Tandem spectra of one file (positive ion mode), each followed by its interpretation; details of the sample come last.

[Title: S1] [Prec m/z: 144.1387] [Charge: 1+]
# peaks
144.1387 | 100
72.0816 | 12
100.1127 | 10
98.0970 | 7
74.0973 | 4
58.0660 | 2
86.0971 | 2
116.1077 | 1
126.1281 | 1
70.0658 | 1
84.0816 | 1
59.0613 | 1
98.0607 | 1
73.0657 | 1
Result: Ion C8H18NO+, likely [M+H]+ of C8H17NO; structure open. Confidence 0.92. tR 12.0 min.
Chance of each structure for C8H17NO [M+H]+: 3-(diethylamino)butan-2-one, CCN(CC)C(C)C(C)=O: 26%; something else: 74%
Peak assignments: 58.0660 C3H8N+; 70.0658 C4H8N+; 72.0816 C4H10N+; 73.0657 C4H9O+; 74.0973 C4H12N+; 84.0816 C5H10N+; 86.0971 C5H12N+; 98.0970 C6H12N+; 100.1127 C6H14N+; 116.1077 C6H14NO+; 126.1281 C8H16N+; 144.1387 C8H18NO+ (precursor)

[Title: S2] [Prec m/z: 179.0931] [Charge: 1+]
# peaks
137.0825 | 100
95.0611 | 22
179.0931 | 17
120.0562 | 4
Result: The ion is C8H11N4O+. Confidence 1.00. tR 12.3 min.
Peak assignments: 95.0611 C5H7N2+; 120.0562 C6H6N3+; 137.0825 C6H9N4+; 179.0931 C8H11N4O+ (precursor)

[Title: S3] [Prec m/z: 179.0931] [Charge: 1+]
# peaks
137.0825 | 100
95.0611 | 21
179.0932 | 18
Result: The ion is C8H11N4O+. Confidence 1.00. tR 12.5 min.
Peak assignments: 95.0611 C5H7N2+; 137.0825 C6H9N4+; 179.0932 C8H11N4O+ (precursor)

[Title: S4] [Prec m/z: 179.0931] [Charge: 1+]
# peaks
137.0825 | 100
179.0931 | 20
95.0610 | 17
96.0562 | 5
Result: The ion is C8H11N4O+. Confidence 1.00. tR 12.4 min.
Peak assignments: 95.0610 C5H7N2+; 96.0562 C4H6N3+; 137.0825 C6H9N4+; 179.0931 C8H11N4O+ (precursor)

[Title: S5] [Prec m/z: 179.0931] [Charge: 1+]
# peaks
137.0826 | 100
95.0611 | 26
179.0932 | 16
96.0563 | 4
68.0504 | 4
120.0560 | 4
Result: The ion is C8H11N4O+. Confidence 1.00. tR 12.1 min.
Peak assignments: 68.0504 C4H6N+; 95.0611 C5H7N2+; 96.0563 C4H6N3+; 120.0560 C6H6N3+; 137.0826 C6H9N4+; 179.0932 C8H11N4O+ (precursor)

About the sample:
Acquired on: Q Exactive
Sample metadata: method: C18 reverse phase, positive ESI, Q Exactive; extract: methanol-water 1:1; treatment: chemical mixture added; time: 0 h; run type: medium control
Dataset: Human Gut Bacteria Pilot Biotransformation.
